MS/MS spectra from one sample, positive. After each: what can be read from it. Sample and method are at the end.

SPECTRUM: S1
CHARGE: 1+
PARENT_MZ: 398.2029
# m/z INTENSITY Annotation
81.0337 194 C5H5O+
85.0286 866 C4H5O2+
87.0078 385 C3H3O3+
97.0285 335 C5H5O2+
97.1012 119 C7H13+
105.0183 1000 C3H5O4+
109.0285 348 C6H5O2+
127.0390 945 C6H7O3+
145.0499 205 C6H9O4+
231.0501 317
$$$$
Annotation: C16H32NO10+; most likely C16H28O10 as [M+NH4]+. No structure assigned. tR 2.7 min.

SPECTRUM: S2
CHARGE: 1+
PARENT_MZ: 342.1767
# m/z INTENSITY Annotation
81.0701 20
85.0287 61 C4H5O2+
85.0650 14
99.0806 196 C6H11O+
109.0650 84 C7H9O+
117.0911 1000 C6H13O2+
127.0755 379 C7H11O2+
144.0818 14
145.0493 18
163.0966 185 C7H15O4+ (C6H13NO5 lost)
$$$$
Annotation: C13H28NO9+; most likely C13H24O9 as [M+NH4]+. No structure assigned. tR 1.7 min.

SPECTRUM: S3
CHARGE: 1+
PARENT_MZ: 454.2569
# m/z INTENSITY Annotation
86.0966 176 C5H12N+
95.0858 16
104.1070 875 C5H14NO+
125.0000 77 C2H6O4P+
184.0735 1000 C5H15NO4P+
436.2462 114 C20H39NO7P+ (H2O lost)
454.2566 249 C20H41NO8P+ (precursor)
$$$$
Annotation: C20H41NO8P+; most likely C20H40NO8P as [M+H]+. No structure assigned. Class: Glycerophospholipids. tR 3.0 min.

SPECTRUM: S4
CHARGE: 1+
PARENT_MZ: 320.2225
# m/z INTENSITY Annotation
81.0701 156 C6H9+
91.0543 446 C7H7+
95.0855 32 C7H11+
99.0807 35 C6H11O+
136.1120 116 C9H14N+ (C10H16O3 lost)
139.1117 238 C9H15O+ (C10H15NO2 lost)
167.1068 219 C10H15O2+ (C9H15NO lost)
185.1174 753 C10H17O3+ (C9H13N lost)
228.1595 176 C12H22NO3+ (C7H8 lost)
320.2220 1000 C19H30NO3+ (precursor)
$$$$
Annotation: The ion is C19H30NO3+. tR 2.6 min.

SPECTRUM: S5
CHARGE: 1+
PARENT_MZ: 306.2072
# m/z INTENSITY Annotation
87.0441 20 C4H7O2+
91.0544 384 C7H7+
107.0856 21 C8H11+ (C10H17NO3 lost)
109.1014 117 C8H13+ (C10H15NO3 lost)
111.0443 13
136.1124 87 C9H14N+ (C9H14O3 lost)
153.0912 325 C9H13O2+ (C9H15NO lost)
171.1017 414 C9H15O3+ (C9H13N lost)
214.1439 183 C11H20NO3+ (C7H8 lost)
306.2063 1000 C18H28NO3+ (precursor)
$$$$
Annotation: The ion is C18H28NO3+. Class: Benzene and substituted derivatives. tR 2.3 min.

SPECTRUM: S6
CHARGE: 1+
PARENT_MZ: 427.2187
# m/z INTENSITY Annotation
85.0286 1000 C4H5O2+
97.0286 469 C5H5O2+
97.1013 375 C7H13+
115.0393 321 C5H7O3+
115.1121 184 C7H15O+
127.0389 334 C6H7O3+
133.0493 433 C5H9O4+
145.0497 521 C6H9O4+
163.0608 50 C6H11O5+
211.1337 191 C12H19O3+
$$$$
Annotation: C18H35O11+; most likely C18H34O11 as [M+H]+. No structure assigned. Class: Fatty Acyls. tR 2.3 min.

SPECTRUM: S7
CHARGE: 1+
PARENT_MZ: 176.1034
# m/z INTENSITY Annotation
97.0761 17 C5H9N2+ (CH5NO3 lost)
113.0710 619 C5H9N2O+ (CH5NO2 lost)
114.0551 112 C5H8NO2+ (CH6N2O lost)
115.0867 201 C5H11N2O+ (CH3NO2 lost)
116.0707 92 C5H10NO2+ (piece *CCCC(N)C(=O)O)
130.0506 13
141.0659 22 C6H9N2O2+ (H2O + NH3 lost)
142.0498 15
159.0766 1000 C6H11N2O3+ (NH3 lost)
176.1055 54
$$$$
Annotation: Putatively Citrulline (C6H13N3O3, [M+H]+): NC(=O)NCCCC(N)C(=O)O. tR 0.5 min.

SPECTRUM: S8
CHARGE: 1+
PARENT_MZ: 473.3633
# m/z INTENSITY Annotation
109.1013 140 C8H13+
119.0855 180 C9H11+
127.1117 287 C8H15O+
135.1172 139 C10H15+
173.1328 152 C13H17+
175.1484 288 C13H19+
269.1899 124 C19H25O+
419.3315 149 C30H43O+ (3 H2O lost)
437.3420 479 C30H45O2+ (2 H2O lost)
455.3521 1000 C30H47O3+ (H2O lost)
$$$$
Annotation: C30H49O4+; most likely C30H48O4 as [M+H]+. No structure assigned. tR 3.1 min.

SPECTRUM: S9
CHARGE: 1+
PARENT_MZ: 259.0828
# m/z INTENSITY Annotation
170.0714 18 C10H8N3+ (C2H3NO3 lost)
188.0820 139 C10H10N3O+ (C2HNO2 lost)
190.0973 10
214.0614 23 C11H8N3O2+ (CH3NO lost)
216.0776 23 C11H10N3O2+ (HNCO lost)
231.0876 11 C11H11N4O2+ (CO lost)
232.0720 133 C11H10N3O3+ (HCN lost)
234.0873 10
241.0727 9 C12H9N4O2+ (H2O lost)
259.0827 1000 C12H11N4O3+ (precursor)
$$$$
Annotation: The ion is C12H11N4O3+. tR 1.9 min.

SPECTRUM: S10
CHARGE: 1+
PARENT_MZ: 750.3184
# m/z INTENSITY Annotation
85.0285 242 C4H5O2+
105.0184 84 C3H5O4+
109.0285 151 C6H5O2+
127.0390 282 C6H7O3+
145.0494 90 C6H9O4+
153.0912 128 C9H13O2+
159.0290 81 C6H7O5+
237.1850 1000 C15H25O2+
261.1851 102 C17H25O2+
303.1958 110 C19H27O3+
$$$$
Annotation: C33H52NO18+; most likely C33H48O18 as [M+NH4]+. No structure assigned. tR 3.1 min.

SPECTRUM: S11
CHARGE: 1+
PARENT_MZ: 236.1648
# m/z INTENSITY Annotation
84.0811 13
91.0544 773 C7H7+ (C7H15NO2 lost)
101.0598 74 C5H9O2+ (C9H13N lost)
136.1121 36 C9H14N+ (C5H8O2 lost)
144.1021 239 C7H14NO2+ (C7H8 lost)
159.0654 56
236.1648 1000 C14H22NO2+ (precursor)
$$$$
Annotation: C14H22NO2+; most likely C14H22NO2 as [M]+. No structure assigned. tR 1.5 min.
Ranked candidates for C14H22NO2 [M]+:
- C[N+](C)(CCCCC(=O)O)Cc1ccccc1 (in silico) 0.17
- none of these 0.83

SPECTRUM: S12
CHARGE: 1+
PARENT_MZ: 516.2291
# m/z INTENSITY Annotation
85.0286 747 C4H5O2+
87.0078 304 C3H3O3+
97.0285 288 C5H5O2+
99.0444 120 C5H7O2+
105.0184 906 C3H5O4+
109.0286 292 C6H5O2+
127.0391 1000 C6H7O3+
145.0497 253 C6H9O4+
177.1487 198 C9H21O3+
231.0501 347 C9H11O7+
$$$$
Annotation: C20H38NO14+; most likely C20H34O14 as [M+NH4]+. No structure assigned. tR 2.3 min.

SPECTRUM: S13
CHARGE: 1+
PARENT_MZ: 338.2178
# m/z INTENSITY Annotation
81.0701 585 C6H9+
85.0286 1000 C4H5O2+
91.0390 94 C3H7O3+
97.0286 289 C5H5O2+
99.0444 79 C5H7O2+
109.0286 78 C6H5O2+
123.1169 434 C9H15+
127.0390 406 C6H7O3+
145.0497 532 C6H9O4+ (C9H23NO3 lost)
163.0601 38
$$$$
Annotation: C15H32NO7+; most likely C15H28O7 as [M+NH4]+. No structure assigned. tR 2.6 min.

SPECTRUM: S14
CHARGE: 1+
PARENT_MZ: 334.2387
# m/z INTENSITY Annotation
91.0543 738 C7H7+
95.0857 114 C7H11+
97.0649 151 C6H9O+
136.1121 142 C9H14N+ (C11H18O3 lost)
181.1233 205 C11H17O2+ (C9H15NO lost)
199.1330 1000 C11H19O3+ (C9H13N lost)
242.0520 50
242.1751 170 C13H24NO3+ (C7H8 lost)
242.2115 182 C14H28NO2+ (C6H4O lost)
334.2371 827 C20H32NO3+ (precursor)
$$$$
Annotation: The ion is C20H32NO3+. tR 2.9 min.
Ranked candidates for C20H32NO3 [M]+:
- C[N+](C)(CCCCC(=O)CCCCCC(=O)O)Cc1ccccc1 (in silico) 0.11
- none of these 0.89

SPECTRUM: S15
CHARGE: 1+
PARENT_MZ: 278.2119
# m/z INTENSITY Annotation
83.0859 10
91.0543 435 C7H7+ (C10H21NO2 lost)
97.1014 74 C7H13+ (C10H15NO2 lost)
125.0964 58 C8H13O+ (C9H15NO lost)
136.1121 387 C9H14N+ (C8H14O2 lost)
139.1119 87 C9H15O+ (C8H13NO lost)
172.1784 7
186.1485 106 C10H20NO2+ (C7H8 lost)
231.8078 7
278.2114 1000 C17H28NO2+ (precursor)
$$$$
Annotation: The ion is C17H28NO2+. tR 2.4 min.

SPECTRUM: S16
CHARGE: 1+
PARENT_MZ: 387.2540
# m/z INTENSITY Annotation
135.0805 1000 C9H11O+
137.0961 484 C9H13O+
159.1169 510 C12H15+
163.0755 616 C10H11O2+
177.1275 473 C12H17O+
179.1068 391 C11H15O2+
205.1586 739 C14H21O+ (C10H14O3 lost)
339.2324 450 C23H31O2+ (CH4O2 lost)
357.2428 437 C23H33O3+ (CH2O lost)
387.2536 673 C24H35O4+ (precursor)
$$$$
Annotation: The ion is C24H35O4+. tR 2.8 min.

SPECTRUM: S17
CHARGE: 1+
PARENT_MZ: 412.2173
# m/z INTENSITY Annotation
83.0858 603 C6H11+
85.0286 829 C4H5O2+
97.0286 656 C5H5O2+
101.0963 1000 C6H13O+
115.0392 391 C5H7O3+
127.0392 385 C6H7O3+
133.0495 298 C5H9O4+
145.0497 518 C6H9O4+
184.0738 591 C9H12O4+•
263.1487 140 C12H23O6+ (C5H11NO4 lost)
$$$$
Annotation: Formula only (level 4): C17H30O10, [M+NH4]+. tR 2.1 min.

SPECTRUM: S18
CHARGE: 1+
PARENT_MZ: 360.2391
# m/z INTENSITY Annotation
81.0701 51 C6H9+
84.0810 78 C5H10N+
102.0914 218 C5H12NO+
106.0866 87 C4H12NO2+
123.1169 300 C9H15+
146.1176 1000 C7H16NO2+
159.0657 79 C7H11O4+
172.1337 38
217.1333 37
360.2385 786 C18H34NO6+ (precursor)
$$$$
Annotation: C18H34NO6+; most likely C18H33NO6 as [M+H]+. No structure assigned. tR 2.1 min.
Ranked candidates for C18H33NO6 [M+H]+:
- COC(=O)CCC(=O)OC1CC(C)(C)N(OCC(C)(C)O)C(C)(C)C1 0.04
- CC(C)(O)CON1C(C)(C)CC(OC(=O)CCCC(=O)O)CC1(C)C 0.03
- CC1(C)CC(O)CC(C)(C)N1CCOCCOC(=O)CCCC(=O)O (in silico) 0.03
- none of these 0.90

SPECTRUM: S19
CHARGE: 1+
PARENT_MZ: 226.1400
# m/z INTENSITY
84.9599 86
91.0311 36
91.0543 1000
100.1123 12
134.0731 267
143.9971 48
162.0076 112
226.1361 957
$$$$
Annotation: Not annotated. tR 2.3 min.

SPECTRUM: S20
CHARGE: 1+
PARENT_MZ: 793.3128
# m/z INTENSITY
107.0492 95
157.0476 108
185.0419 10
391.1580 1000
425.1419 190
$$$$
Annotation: Not annotated. tR 1.5 min.

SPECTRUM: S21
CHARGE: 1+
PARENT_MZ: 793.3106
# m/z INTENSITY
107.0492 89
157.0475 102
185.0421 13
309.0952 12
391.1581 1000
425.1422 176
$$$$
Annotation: No confident match or formula. tR 1.6 min.

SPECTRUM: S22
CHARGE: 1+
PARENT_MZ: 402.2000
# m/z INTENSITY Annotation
85.0286 1000 C4H5O2+
97.0285 453 C5H5O2+
115.0391 269 C5H7O3+
115.0755 263 C6H11O2+
127.0390 524 C6H7O3+
133.0497 387 C5H9O4+
143.0703 751 C7H11O3+
145.0496 788 C6H9O4+
187.0963 372 C9H15O4+
253.1283 264 C10H21O7+ (C5H11NO4 lost)
$$$$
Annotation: C15H32NO11+; most likely C15H28O11 as [M+NH4]+. No structure assigned. tR 0.5 min.

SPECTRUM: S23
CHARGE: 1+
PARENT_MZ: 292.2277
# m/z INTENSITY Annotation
81.0699 21 C6H9+
91.0543 462 C7H7+
93.0702 23 C7H9+ (C11H21NO2 lost)
97.1011 15
121.1006 15
134.0975 16
136.1122 427 C9H14N+ (C9H16O2 lost)
200.1643 108 C11H22NO2+ (C7H8 lost)
206.8134 15
292.2270 1000 C18H30NO2+ (precursor)
$$$$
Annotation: C18H30NO2+; most likely C18H30NO2 as [M]+. No structure assigned. tR 2.8 min.

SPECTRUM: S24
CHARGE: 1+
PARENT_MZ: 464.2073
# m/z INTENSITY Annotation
76.0218 541 C2H6NS+
84.0447 82 C4H6NO+
116.0166 130 C4H6NOS+
130.0498 171 C5H8NO3+
139.1118 845 C9H15O+
144.0114 186 C5H6NO2S+
162.0221 791 C5H8NO3S+
179.0486 1000
233.0594 333
308.0907 496 C10H18N3O6S+ (C9H16O2 lost)
$$$$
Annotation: C19H34N3O8S+; most likely C19H33N3O8S as [M+H]+. No structure assigned. Class: Carboxylic acids and derivatives. tR 2.4 min.
Ranked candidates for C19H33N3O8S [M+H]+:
- GSHNA, CCCCCC1OC(O)CC1SCC(NC(=O)CCC(N)C(=O)O)C(=O)NCC(=O)O 0.43
- 4-hydroxynonenal glutathione, CCCCCC(O)C(CC=O)SCC(NC(=O)CCC(N)C(=O)O)C(=O)NCC(=O)O 0.22
- CCCCCC(O)CC=C(O)NC(CCC(=O)NC(CS)C(=O)NCC(=O)O)C(=O)O 0.03
- none of these 0.32

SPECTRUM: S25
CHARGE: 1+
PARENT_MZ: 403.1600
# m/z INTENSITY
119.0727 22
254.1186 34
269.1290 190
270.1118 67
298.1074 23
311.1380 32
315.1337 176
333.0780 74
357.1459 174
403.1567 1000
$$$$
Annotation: Not annotated. tR 1.8 min.

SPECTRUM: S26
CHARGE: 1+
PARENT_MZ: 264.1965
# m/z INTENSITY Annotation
80.0375 19
83.0858 158 C6H11+ (C10H15NO2 lost)
91.0544 519 C7H7+ (C9H19NO2 lost)
111.0805 88 C7H11O+ (C9H15NO lost)
129.0910 83 C7H13O2+ (C9H13N lost)
136.1123 491 C9H14N+ (C7H12O2 lost)
172.1334 114 C9H18NO2+ (C7H8 lost)
264.1959 1000 C16H26NO2+ (precursor)
$$$$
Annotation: The ion is C16H26NO2+. tR 2.1 min.

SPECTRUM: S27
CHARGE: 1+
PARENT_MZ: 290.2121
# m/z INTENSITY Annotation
81.0702 9
91.0543 447 C7H7+ (C11H21NO2 lost)
119.0853 8
127.1121 8
179.0307 9
198.1489 393 C11H20NO2+ (C7H8 lost)
209.1536 10
227.1643 15
261.7163 11
290.2113 1000 C18H28NO2+ (precursor)
$$$$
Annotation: C18H28NO2+; most likely C18H28NO2 as [M]+. No structure assigned. tR 2.5 min.
Ranked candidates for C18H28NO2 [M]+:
- C=CC(=O)OCCCCCC[N+](C)(C)Cc1ccccc1 (in silico) 0.20
- none of these 0.80

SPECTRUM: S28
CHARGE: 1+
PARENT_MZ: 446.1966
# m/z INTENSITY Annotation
76.0219 750 C2H6NS+
84.0444 171 C4H6NO+
116.0164 162 C4H6NOS+
130.0499 188 C5H8NO3+
139.1118 874 C9H15O+
144.0114 183 C5H6NO2S+
162.0221 811 C5H8NO3S+
179.0487 1000
233.0595 369
308.0906 275 C10H18N3O6S+ (C9H14O lost)
$$$$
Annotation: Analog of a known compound (CC(C)=CCCC(C)=CCNC(CCC(=O)NC(CS)C(=O)NCC(=O)O)C(=O)O); mass difference +1.9793, +O -CH2. That gives C19H31N3O7S ([M+H]+). Treat the relationship as a lead only. tR 2.4 min.

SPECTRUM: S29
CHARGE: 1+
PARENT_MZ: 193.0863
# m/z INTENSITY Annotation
79.0545 28
91.0544 50 C7H7+ (C4H6O3 lost)
92.0576 20
103.0545 31
105.0700 521 C8H9+ (C3H4O3 lost)
115.0543 82 C9H7+ (C2H6O3 lost)
118.0414 21
133.0649 670 C9H9O+ (C2H4O2 lost)
161.0600 1000 C10H9O2+ (CH4O lost)
193.0862 146 C11H13O3+ (precursor)
$$$$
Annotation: The ion is C11H13O3+. tR 1.8 min.

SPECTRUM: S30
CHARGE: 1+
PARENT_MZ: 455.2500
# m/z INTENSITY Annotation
83.0857 509 C6H11+
85.0286 186 C4H5O2+
97.0286 177 C5H5O2+
115.0392 86 C5H7O3+
125.1323 137 C9H17+
127.0391 100 C6H7O3+
133.0495 47 C5H9O4+
143.1431 1000 C9H19O+
145.0495 81 C6H9O4+
161.1538 74 C9H21O2+
$$$$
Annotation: The ion is C20H39O11+. Class: Fatty Acyls. tR 2.6 min.

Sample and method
Sample origin: Cucumis melo
Mass spectrometer: Q Exactive
Time: 5 days
Material: root, start section
Treatment: Pseudomonas 1606 plus Bacillus 3610
Study: bacterized roots
Repository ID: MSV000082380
